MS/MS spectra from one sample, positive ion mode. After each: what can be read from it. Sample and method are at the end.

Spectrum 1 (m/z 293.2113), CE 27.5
strong (>30%): 55.0551 [C4H7+] 67.0551 [C5H7+] 79.0549 [C6H7+] 81.0705 [C6H9+] 93.0705 [C7H9+] 107.0496 [C7H7O+] 107.0859 [C8H11+] 125.0964 [C8H13O+] 149.0962 [C10H13O+] 275.2006 [C18H27O2+]
Interpretation: Likely formula C18H28O3 ([M+H]+, ion C18H29O3+).

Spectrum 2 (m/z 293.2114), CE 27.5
strong (>30%): 55.0551 [C4H7+] 67.0551 [C5H7+] 79.0549 [C6H7+] 81.0706 [C6H9+] 91.0548 [C7H7+] 93.0705 [C7H9+] 105.0704 [C8H9+] 107.0860 [C8H11+] 275.2008 [C18H27O2+] 293.2109 [C18H29O3+ (precursor)]
Interpretation: The ion is C18H29O3+.

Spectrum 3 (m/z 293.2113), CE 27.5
strong (>30%): 67.0551 [C5H7+] 79.0550 [C6H7+] 81.0706 [C6H9+] 91.0549 [C7H7+] 93.0705 [C7H9+] 95.0861 [C7H11+] 105.0704 [C8H9+] 137.0599 [C8H9O2+] 275.2009 [C18H27O2+] 293.2111 [C18H29O3+ (precursor)]
Interpretation: The ion is C18H29O3+.

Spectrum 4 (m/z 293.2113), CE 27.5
strong (>30%): 81.0707 [C6H9+] 95.0861 [C7H11+] 107.0860 [C8H11+] 189.1277 [C13H17O+] 215.1793 [C16H23+] 227.1797 [C17H23+] 229.1953 [C17H25+] 257.1896 [C18H25O+] 275.2007 [C18H27O2+] 293.2105 [C18H29O3+ (precursor)]
Interpretation: The ion is C18H29O3+.

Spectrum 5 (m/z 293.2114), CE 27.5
strong (>30%): 55.0187 [C3H3O+] 55.0551 [C4H7+] 67.0551 [C5H7+] 79.0549 [C6H7+] 81.0706 [C6H9+] 95.0861 [C7H11+] 125.0964 [C8H13O+] 257.1905 [C18H25O+] 275.2005 [C18H27O2+] 293.2113 [C18H29O3+ (precursor)]
Interpretation: Likely formula C18H28O3 ([M+H]+, ion C18H29O3+).

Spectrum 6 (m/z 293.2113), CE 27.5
strong (>30%): 293.2111 [C18H29O3+ (precursor)]
medium (5-30%): 121.0651 [C8H9O+]
weak (<5%): 55.0552 [C4H7+] 67.0551 [C5H7+] 79.0550 [C6H7+] 81.0706 [C6H9+] 95.0497 [C6H7O+] 107.0496 [C7H7O+] 109.0652 [C7H9O+] 151.1119 [C10H15O+]
Interpretation: The ion is C18H29O3+.
Candidates for C18H28O3 [M+H]+, with the chance of each: FA 18:4+1O, CCC=CCC1C(=O)C=CC1CCCCCCCC(=O)O (0.15); other (0.85)

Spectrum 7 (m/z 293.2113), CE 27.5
strong (>30%): 293.2109 [C18H29O3+ (precursor)]
medium (5-30%): 121.0651 [C8H9O+]
weak (<5%): 67.0551 [C5H7+] 79.0549 [C6H7+] 81.0705 [C6H9+] 93.0704 [C7H9+] 95.0497 [C6H7O+] 107.0496 [C7H7O+] 151.1119 [C10H15O+] 165.1275 [C11H17O+]
Interpretation: The ion is C18H29O3+. Likely class: Fatty Acyls.

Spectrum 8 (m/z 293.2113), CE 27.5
strong (>30%): 55.0188 [C3H3O+] 55.0551 [C4H7+] 67.0551 [C5H7+] 69.0707 [C5H9+] 81.0706 [C6H9+] 95.0497 [C6H7O+] 125.0964 [C8H13O+] 151.1119 [C10H15O+] 275.2008 [C18H27O2+] 293.2113 [C18H29O3+ (precursor)]
Interpretation: The ion is C18H29O3+. Likely class: Fatty Acyls.

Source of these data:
Study organism: Sagittaria trifolia
Instrument: Q Exactive
Study: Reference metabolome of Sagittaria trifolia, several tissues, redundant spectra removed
